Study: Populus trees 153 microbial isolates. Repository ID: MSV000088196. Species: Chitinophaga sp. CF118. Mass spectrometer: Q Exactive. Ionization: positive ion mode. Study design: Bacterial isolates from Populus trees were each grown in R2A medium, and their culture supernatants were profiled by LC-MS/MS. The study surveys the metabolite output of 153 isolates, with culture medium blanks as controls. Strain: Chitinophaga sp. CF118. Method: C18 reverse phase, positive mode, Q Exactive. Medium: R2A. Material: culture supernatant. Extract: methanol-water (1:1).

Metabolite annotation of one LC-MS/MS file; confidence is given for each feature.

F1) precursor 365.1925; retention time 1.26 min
peaks = {245.1499: (100, "C11H21N2O4+"), 281.1499: (80, "C14H21N2O4+ (CH8O4 lost)"), 203.1393: (58, "C9H19N2O3+"), 132.1021: (37, "C6H14NO2+"), 199.1443: (22, "C10H19N2O2+"), 227.1393: (14, "C11H19N2O3+"), 329.1711: (13, "C15H25N2O6+ (2 H2O lost)"), 157.1338: (11, "C8H17N2O+"), 311.1603: (11, "C15H23N2O5+ (3 H2O lost)"), 210.1125: 9, 282.1534: 8, 128.1072: (8, "C7H14NO+"), 181.1337: (8, "C10H17N2O+"), 129.1024: 7, 246.1536: 6, 235.1443: (6, "C13H19N2O2+"), 174.1125: (6, "C8H16NO3+"), 110.0714: 5, 188.0919: (4, "C8H14NO4+"), 234.1236: 4, 122.0600: 4, 283.1649: 4, 204.1428: 4, 249.1606: 4, 185.1286: 4, 168.0657: 3, 156.0770: 3, 127.0392: 3, 120.0810: 3, 249.1696: 3, 258.1334: 3, 280.0738: 3, 136.0758: 3, 175.1192: 3, 170.0813: 3, 347.1809: 3}
Call: Likely formula C15H28N2O8 ([M+H]+, ion C15H29N2O8+).

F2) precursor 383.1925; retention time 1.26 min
peaks = {156.0770: (100, "C6H10N3O2+"), 110.0714: (26, "C5H8N3+"), 173.1287: (24, "C8H17N2O2+"), 269.1612: (12, "C12H21N4O3+"), 383.1931: (9, "C17H27N4O6+ (precursor)"), 200.1282: (9, "C10H18NO3+"), 340.1871: (6, "C16H26N3O5+ (HNCO lost)"), 201.1236: (6, "C9H17N2O3+"), 365.1826: (5, "C17H25N4O5+ (H2O lost)"), 174.1321: 4, 251.1507: (4, "C12H19N4O2+"), 322.1764: 3, 129.1024: 2, 157.0803: 2, 213.1235: 2}
Call: Likely formula C17H26N4O6 ([M+H]+, ion C17H27N4O6+).
Chance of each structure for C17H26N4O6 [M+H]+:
- CC(C)CC(NC(=O)CCCC(=O)O)C(=O)NC(Cc1cnc[nH]1)C(=O)O (in silico) (0.14)
- other (0.86)

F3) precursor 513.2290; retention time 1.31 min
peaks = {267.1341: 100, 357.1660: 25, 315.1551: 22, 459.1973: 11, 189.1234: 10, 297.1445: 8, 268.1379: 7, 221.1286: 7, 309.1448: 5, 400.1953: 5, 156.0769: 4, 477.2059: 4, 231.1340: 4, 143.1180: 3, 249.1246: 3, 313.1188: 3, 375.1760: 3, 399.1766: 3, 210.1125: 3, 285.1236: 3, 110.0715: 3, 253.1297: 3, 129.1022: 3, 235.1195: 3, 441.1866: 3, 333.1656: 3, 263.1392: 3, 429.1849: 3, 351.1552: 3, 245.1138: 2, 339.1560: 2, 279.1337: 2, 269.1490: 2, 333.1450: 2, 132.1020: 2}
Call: Not annotated.

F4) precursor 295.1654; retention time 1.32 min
peaks = {182.0813: (100, "C9H12NO3+"), 136.0758: (35, "C8H10NO+"), 165.0548: (25, "C9H9O3+"), 295.1656: (16, "C15H23N2O4+ (precursor)"), 166.0864: (8, "C9H12NO2+"), 120.0809: 8, 183.0847: 8, 249.1601: (7, "C14H21N2O2+ (CH2O2 lost)"), 278.0771: 7, 248.1115: 6, 137.0791: 5, 276.1443: 4, 231.1131: 4, 123.0805: 3, 253.9511: 3, 259.0815: 3, 166.0580: 3, 258.1340: 2, 277.1191: 2}
Call: Likely formula C15H22N2O4 ([M+H]+, ion C15H23N2O4+). Class: Carboxylic acids and derivatives.
Chance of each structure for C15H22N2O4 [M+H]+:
- H-Leu-Tyr-OH, CC(C)CC(N)C(=O)NC(Cc1ccc(O)cc1)C(=O)O (0.08)
- Ile-Tyr, CCC(C)C(N)C(=O)NC(Cc1ccc(O)cc1)C(=O)O (0.07)
- 2-(6-aminohexanoylamino)-3-(4-hydroxyphenyl)propanoic acid, NCCCCCC(=O)NC(Cc1ccc(O)cc1)C(=O)O (0.05)
- other (0.80)

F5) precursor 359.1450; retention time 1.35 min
peaks = {184.0970: (100, "C9H14NO3+"), 212.0919: (72, "C10H14NO4+"), 341.1347: (36, "C15H21N2O7+ (H2O lost)"), 183.1494: (32, "C10H19N2O+"), 129.1023: 20, 199.1806: 12, 323.1241: (10, "C15H19N2O6+ (2 H2O lost)"), 211.1443: (10, "C11H19N2O2+"), 116.0707: (8, "C5H10NO2+"), 243.1343: (7, "C11H19N2O4+"), 225.1237: (6, "C11H17N2O3+"), 185.1004: 6, 245.1135: (6, "C10H17N2O5+"), 184.1528: 6, 261.1449: (5, "C11H21N2O5+ (C4H2O3 lost)"), 115.0390: (5, "C5H7O3+"), 213.0955: 4, 295.1293: (4, "C14H19N2O5+ (CH2O2 + H2O lost)"), 342.1379: 4, 166.0863: 4, 184.0608: 4, 175.1078: 3, 314.1717: 3, 157.1337: 3, 148.0606: 3, 180.1022: 3, 227.1026: 3, 212.1478: 3, 199.1080: 3, 138.0914: 3, 203.1139: 3, 313.1395: 3, 102.0551: 2, 147.1129: 2, 130.0865: 2, 185.1288: 2}
Call: Likely formula C15H22N2O8 ([M+H]+, ion C15H23N2O8+). Class: Carboxylic acids and derivatives.

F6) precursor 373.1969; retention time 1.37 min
peaks = {307.1654: (100, "C16H23N2O4+ (CH6O3 lost)"), 355.1866: (93, "C17H27N2O6+ (H2O lost)"), 129.1023: 85, 230.1389: (80, "C11H20NO4+"), 147.1129: (66, "C6H15N2O2+"), 260.1972: 63, 116.0707: (56, "C5H10NO2+"), 199.1806: (45, "C11H23N2O+"), 229.1549: (37, "C11H21N2O3+"), 130.0864: (32, "C6H12NO2+"), 373.1975: (27, "C17H29N2O7+ (precursor)"), 154.0864: (27, "C8H12NO2+"), 180.0657: (24, "C9H10NO3+"), 200.1282: (22, "C10H18NO3+"), 309.1085: 21, 197.0920: (20, "C9H13N2O3+"), 225.1236: (19, "C11H17N2O3+"), 243.1340: (17, "C11H19N2O4+"), 212.1284: (16, "C11H18NO3+"), 243.0977: (15, "C10H15N2O5+"), 110.0713: 15, 164.1072: (15, "C10H14NO+"), 242.1864: 14, 327.1194: 14, 261.1449: (13, "C11H21N2O5+"), 337.1765: (13, "C17H25N2O5+ (2 H2O lost)"), 227.1754: (13, "C12H23N2O2+"), 198.0762: (12, "C9H12NO4+"), 356.1920: 11, 308.1698: 11, 130.0499: (11, "C5H8NO3+"), 242.1027: (10, "C11H16NO5+"), 152.0710: (10, "C8H10NO2+"), 226.0711: (10, "C10H12NO5+"), 148.0605: (9, "C5H10NO4+"), 170.0812: (9, "C8H12NO3+")}
Call: Ion formula C17H29N2O7+; adduct and structure open. Class: Carboxylic acids and derivatives.

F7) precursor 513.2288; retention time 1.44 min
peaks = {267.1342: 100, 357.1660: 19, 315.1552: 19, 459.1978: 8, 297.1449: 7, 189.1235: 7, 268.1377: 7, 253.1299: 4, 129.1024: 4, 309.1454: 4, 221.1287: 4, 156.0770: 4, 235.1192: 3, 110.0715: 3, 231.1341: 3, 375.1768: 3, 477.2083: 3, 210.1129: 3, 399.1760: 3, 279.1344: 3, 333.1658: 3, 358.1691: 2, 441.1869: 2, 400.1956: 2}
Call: Unknown.

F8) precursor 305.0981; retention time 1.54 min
peaks = {224.0555: (100, "C10H10NO5+ (CH7NO3 lost)"), 130.0500: (98, "C5H8NO3+"), 288.0716: (83, "C11H14NO8+ (NH3 lost)"), 156.0656: (76, "C7H10NO3+"), 242.0660: (54, "C10H12NO6+ (CH5NO2 lost)"), 270.0610: (41, "C11H12NO7+ (H2O + NH3 lost)"), 180.0656: (28, "C9H10NO3+"), 148.0605: (24, "C5H10NO4+"), 226.0712: (18, "C10H12NO5+ (CH5NO3 lost)"), 158.0449: (10, "C6H8NO4+"), 198.0761: (9, "C9H12NO4+"), 110.0714: 8, 212.0918: (7, "C10H14NO4+ (CH3NO4 lost)"), 113.0233: (7, "C5H5O3+"), 289.0750: 7, 225.0590: 6, 245.1288: 6, 208.0608: (6, "C10H10NO4+ (CH7NO4 lost)"), 120.0808: 6, 129.1023: 5, 196.0607: (5, "C9H10NO4+"), 252.0505: (5, "C11H10NO6+ (2 H2O + NH3 lost)"), 102.0550: (5, "C4H8NO2+"), 263.1400: 5, 162.0549: (5, "C9H8NO2+"), 206.0451: (4, "C10H8NO4+ (CH9NO4 lost)"), 124.0394: 4, 134.0600: 4, 287.1720: 4, 146.0813: 3, 157.0689: 3, 178.0497: 3, 187.1443: 3, 271.0647: 3, 243.0694: 3, 150.0553: 3}
Call: Likely formula C11H13NO8 ([M+NH4]+, ion C11H17N2O8+).

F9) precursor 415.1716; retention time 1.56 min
peaks = {166.0865: (100, "C9H12NO2+"), 253.1185: (77, "C12H17N2O4+"), 277.1185: (65, "C14H17N2O4+"), 295.1291: (36, "C14H19N2O5+"), 331.1291: (32, "C17H19N2O5+ (CH8O4 lost)"), 231.1131: (31, "C13H15N2O2+"), 120.0809: 20, 102.0551: (19, "C4H8NO2+"), 207.1130: (18, "C11H15N2O2+"), 245.1135: (17, "C10H17N2O5+"), 235.1080: (17, "C12H15N2O3+"), 200.1031: 15, 249.1236: (12, "C13H17N2O3+"), 234.0876: 11, 110.0714: 8, 129.1024: 7, 259.1078: 7, 167.0896: 6, 197.1286: (6, "C10H17N2O2+"), 278.1220: 6, 206.0926: 5, 229.1551: (5, "C11H21N2O3+"), 415.1717: (5, "C18H27N2O9+ (precursor)"), 361.1394: (5, "C18H21N2O6+ (3 H2O lost)"), 156.0768: 5, 254.1225: 4, 127.0392: (4, "C6H7O3+"), 215.1391: 4, 244.0972: 4, 136.0757: 3, 169.1335: 3, 203.1181: 3, 208.0973: 3, 332.1324: 3, 211.1081: 3, 116.0707: 3}
Call: Likely formula C18H26N2O9 ([M+H]+, ion C18H27N2O9+). Class: Carboxylic acids and derivatives.

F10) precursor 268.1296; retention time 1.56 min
peaks = {268.1292: (100, "C12H18N3O4+ (precursor)"), 156.0770: (98, "C6H10N3O2+"), 110.0714: (84, "C5H8N3+"), 222.1239: (66, "C11H16N3O2+ (CH2O2 lost)"), 120.0808: 6, 250.1186: (5, "C12H16N3O3+ (H2O lost)"), 112.0870: (5, "C5H10N3+"), 194.1288: (4, "C10H16N3O+ (C2H2O3 lost)"), 240.1342: (4, "C11H18N3O3+ (CO lost)"), 123.0805: (4, "C8H11O+"), 136.0619: 4, 224.1395: 3, 129.1022: 3, 169.0859: 3, 132.1021: 3, 227.1391: 3, 223.1275: 3, 166.0862: 3, 122.0714: 2, 154.9903: 2, 166.0613: 2}
Call: Likely formula C12H17N3O4 ([M+H]+, ion C12H18N3O4+). Class: Carboxylic acids and derivatives.

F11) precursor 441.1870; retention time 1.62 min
peaks = {321.1449: (100, "C16H21N2O5+"), 112.0758: (96, "C6H10NO+"), 405.1662: (76, "C20H25N2O7+ (2 H2O lost)"), 279.1342: (38, "C14H19N2O4+"), 406.1696: 11, 322.1484: 11, 275.1392: (7, "C15H19N2O3+"), 245.1135: (6, "C10H17N2O5+"), 232.1183: (6, "C10H18NO5+"), 303.1343: (6, "C16H19N2O4+"), 196.0970: (5, "C10H14NO3+"), 224.0920: (5, "C11H14NO4+"), 113.0791: 4, 357.1449: 4, 214.1075: 4, 387.1556: 3, 110.0714: 3, 280.1380: 3, 156.0771: 3, 423.1770: 3, 129.1024: 3, 260.0920: 3, 308.1133: 2, 136.0759: 2, 441.1864: (2, "C20H29N2O9+ (precursor)")}
Call: Likely formula C20H28N2O9 ([M+H]+, ion C20H29N2O9+). Class: Carboxylic acids and derivatives.

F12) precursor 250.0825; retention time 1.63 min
peaks = {232.0717: (100, "C11H10N3O3+ (H2O lost)"), 176.0819: (39, "C9H10N3O+ (C2H2O3 lost)"), 250.0823: (30, "C11H12N3O4+ (precursor)"), 206.0925: (9, "C10H12N3O2+ (CO2 lost)"), 233.0754: 5, 204.0768: 4}
Call: Likely formula C11H11N3O4 ([M+H]+, ion C11H12N3O4+).

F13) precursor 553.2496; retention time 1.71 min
peaks = {259.0928: (100, "C10H15N2O6+"), 249.1600: (90, "C14H21N2O2+"), 136.0759: (46, "C8H10NO+"), 354.1454: (38, "C21H22O5+•"), 241.0821: (37, "C10H13N2O5+"), 277.1549: (34, "C15H21N2O3+"), 129.1024: 21, 110.0714: (15, "C5H8N3+"), 469.2087: 14, 326.1503: (11, "C18H20N3O3+"), 243.1339: (11, "C11H19N2O4+"), 277.1033: (11, "C10H17N2O7+"), 148.0607: (9, "C5H10NO4+"), 366.1453: 8, 156.0767: (8, "C6H10N3O2+"), 243.1133: (8, "C14H15N2O2+"), 384.1573: 8, 517.2349: 7, 402.1657: (7, "C20H24N3O6+"), 215.1390: (7, "C10H19N2O3+"), 553.2493: (7, "C25H37N4O10+ (precursor)"), 130.0502: (6, "C5H8NO3+"), 213.0873: (6, "C9H13N2O4+"), 276.1349: (6, "C14H18N3O3+"), 356.1605: (6, "C19H22N3O4+"), 120.0808: 6, 182.0815: (6, "C9H12NO3+"), 250.1634: 5, 273.1234: (5, "C15H17N2O3+"), 102.0551: (5, "C4H8NO2+"), 406.1973: (5, "C20H28N3O6+"), 338.1502: 4, 469.2449: 4, 291.1346: (4, "C15H19N2O4+"), 116.0707: (4, "C5H10NO2+"), 355.1484: 4}
Call: Likely formula C25H36N4O10 ([M+H]+, ion C25H37N4O10+). Class: Polypeptides.

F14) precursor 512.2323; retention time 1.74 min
peaks = {252.0981: (100, "C11H14N3O4+"), 110.0714: (38, "C5H8N3+"), 224.1032: (34, "C10H14N3O3+"), 234.0876: (20, "C11H12N3O3+"), 365.1822: 13, 156.0770: (12, "C6H10N3O2+"), 129.1023: 8, 347.1724: (8, "C17H23N4O4+"), 494.2238: (7, "C22H32N5O8+ (H2O lost)"), 253.1019: 7, 136.0759: (6, "C8H10NO+"), 512.2338: (5, "C22H34N5O9+ (precursor)"), 251.1507: (5, "C12H19N4O2+"), 215.1393: (4, "C10H19N2O3+"), 261.1444: (4, "C11H21N2O5+"), 173.1286: 4, 116.0708: 4, 279.1340: 4, 428.1852: 4, 281.1496: 4, 201.1236: 4, 249.1236: 4, 392.2167: 3, 251.1391: 3, 398.2039: 3, 223.1554: 3, 299.1610: 3, 102.0551: 3, 229.1550: 3, 206.0927: 2, 175.1192: 2, 120.0809: 2, 243.1343: 2, 319.1772: 2, 130.0864: 2, 267.1344: 2}
Call: Likely formula C22H33N5O9 ([M+H]+, ion C22H34N5O9+). Class: Polypeptides.

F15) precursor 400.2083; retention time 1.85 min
peaks = {286.1514: (100, "C13H22N2O5+•"), 241.1551: (67, "C12H21N2O3+"), 129.1024: 62, 225.1237: (57, "C11H17N2O3+"), 356.2178: (53, "C17H30N3O5+ (CO2 lost)"), 195.1494: (47, "C11H19N2O+"), 243.1342: (43, "C11H19N2O4+"), 338.2078: (41, "C17H28N3O4+ (CH2O3 lost)"), 110.0714: (39, "C5H8N3+"), 400.2102: (34, "C18H30N3O7+ (precursor)"), 224.0921: (28, "C11H14NO4+"), 279.1321: 27, 180.1021: (24, "C10H14NO2+"), 288.2028: 23, 116.0708: (23, "C5H10NO2+"), 229.1547: (23, "C11H21N2O3+"), 130.0864: (22, "C6H12NO2+"), 164.1074: (21, "C10H14NO+"), 287.1557: 20, 132.1020: (20, "C6H14NO2+"), 179.1182: (19, "C10H15N2O+"), 207.1133: (18, "C11H15N2O2+"), 147.1131: (18, "C6H15N2O2+"), 268.1410: (18, "C13H20N2O4+•"), 120.0810: 18, 136.0759: (18, "C8H10NO+"), 175.1194: 17, 182.1179: (15, "C10H16NO2+"), 126.0915: (15, "C7H12NO+"), 128.0705: (14, "C6H10NO2+"), 310.2128: (14, "C16H28N3O3+ (C2H2O4 lost)"), 156.0772: (13, "C6H10N3O2+"), 197.1283: (13, "C10H17N2O2+"), 212.0926: (13, "C10H14NO4+"), 192.1023: (12, "C11H14NO2+"), 140.0706: (12, "C7H10NO2+")}
Call: Best ion formula, uncertain: C18H30N3O7+.

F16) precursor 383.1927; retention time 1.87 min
peaks = {156.0770: (100, "C6H10N3O2+"), 110.0714: (33, "C5H8N3+"), 383.1932: (12, "C17H27N4O6+ (precursor)"), 269.1611: (11, "C12H21N4O3+"), 200.1282: (9, "C10H18NO3+"), 173.1287: (8, "C8H17N2O2+"), 136.0758: (6, "C8H10NO+"), 365.1814: (4, "C17H25N4O5+ (H2O lost)"), 129.1023: 4, 320.1166: 4, 251.1505: 4, 252.0980: 3, 127.0867: 3, 224.1030: 3, 157.0805: 3, 269.1134: 2, 182.0813: 2}
Call: Likely formula C17H26N4O6 ([M+H]+, ion C17H27N4O6+).
Chance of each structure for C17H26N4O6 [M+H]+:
- CC(C)CC(NC(=O)CCCC(=O)O)C(=O)NC(Cc1cnc[nH]1)C(=O)O (in silico) (0.14)
- other (0.86)

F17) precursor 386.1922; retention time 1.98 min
peaks = {225.1236: (100, "C11H17N2O3+"), 342.2028: (94, "C16H28N3O5+ (CO2 lost)"), 243.1343: (81, "C11H19N2O4+"), 324.1922: (80, "C16H26N3O4+ (CH2O3 lost)"), 129.1024: 53, 222.0400: 38, 168.1021: (32, "C9H14NO2+"), 130.0864: (30, "C6H12NO2+"), 150.0916: (29, "C9H12NO+"), 298.2128: (28, "C15H28N3O3+ (C2O4 lost)"), 278.1866: (26, "C15H24N3O2+"), 147.1129: (25, "C6H15N2O2+"), 178.0864: (20, "C10H12NO2+"), 207.1131: (18, "C11H15N2O2+"), 306.1816: (18, "C16H24N3O3+ (CH4O4 lost)"), 296.1973: (16, "C15H26N3O3+ (C2H2O4 lost)"), 152.1071: (15, "C9H14NO+"), 199.1443: (15, "C10H19N2O2+"), 227.1393: (15, "C11H19N2O3+"), 180.1021: (14, "C10H14NO2+"), 280.2021: (14, "C15H26N3O2+"), 181.1337: (14, "C10H17N2O+"), 110.0714: (14, "C5H8N3+"), 179.1181: (12, "C10H15N2O+"), 307.1657: (12, "C16H23N2O4+ (CH5NO3 lost)"), 128.0708: (12, "C6H10NO2+"), 170.1179: (12, "C9H16NO2+"), 386.1934: (11, "C17H28N3O7+ (precursor)"), 197.1287: (11, "C10H17N2O2+"), 314.2076: (11, "C15H28N3O4+ (C2O3 lost)"), 369.1663: (10, "C17H25N2O7+ (NH3 lost)"), 343.2063: 10, 343.1286: 10, 246.1814: (9, "C11H24N3O3+"), 210.0763: (9, "C10H12NO4+"), 212.0920: (8, "C10H14NO4+")}
Call: Likely formula C17H27N3O7 ([M+H]+, ion C17H28N3O7+).

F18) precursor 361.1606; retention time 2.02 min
peaks = {186.1126: (100, "C9H16NO3+"), 148.0606: (78, "C5H10NO4+"), 158.0967: (44, "C11H12N+"), 215.1393: (43, "C10H19N2O3+"), 200.1282: (26, "C10H18NO3+"), 214.1076: (25, "C10H16NO4+"), 130.0500: (24, "C5H8NO3+"), 118.0863: (22, "C5H12NO2+"), 102.0551: (21, "C4H8NO2+"), 197.1286: (20, "C10H17N2O2+"), 185.1650: (13, "C10H21N2O+"), 243.1341: (12, "C11H19N2O4+"), 229.1185: (11, "C10H17N2O4+"), 129.1023: 10, 216.1429: 10, 132.1020: (10, "C6H14NO2+"), 168.1021: (9, "C9H14NO2+"), 159.1000: 9, 343.1294: 9, 183.1132: (7, "C9H15N2O2+"), 120.0810: 7, 110.0714: 6, 185.0559: (6, "C7H9N2O4+"), 115.0391: (6, "C5H7O3+"), 201.1235: (6, "C9H17N2O3+"), 216.0870: (6, "C9H14NO5+"), 185.1075: (6, "C12H13N2+"), 184.0972: (6, "C9H14NO3+"), 343.0938: 6, 297.1448: (6, "C14H21N2O5+ (CH2O2 + H2O lost)"), 187.1160: 5, 244.0821: (5, "C10H14NO6+"), 182.1179: (5, "C10H16NO2+"), 228.1234: (5, "C11H18NO4+"), 203.0663: (5, "C7H11N2O5+"), 247.1289: (5, "C10H19N2O5+")}
Call: Likely formula C15H24N2O8 ([M+H]+, ion C15H25N2O8+). Class: Carboxylic acids and derivatives.
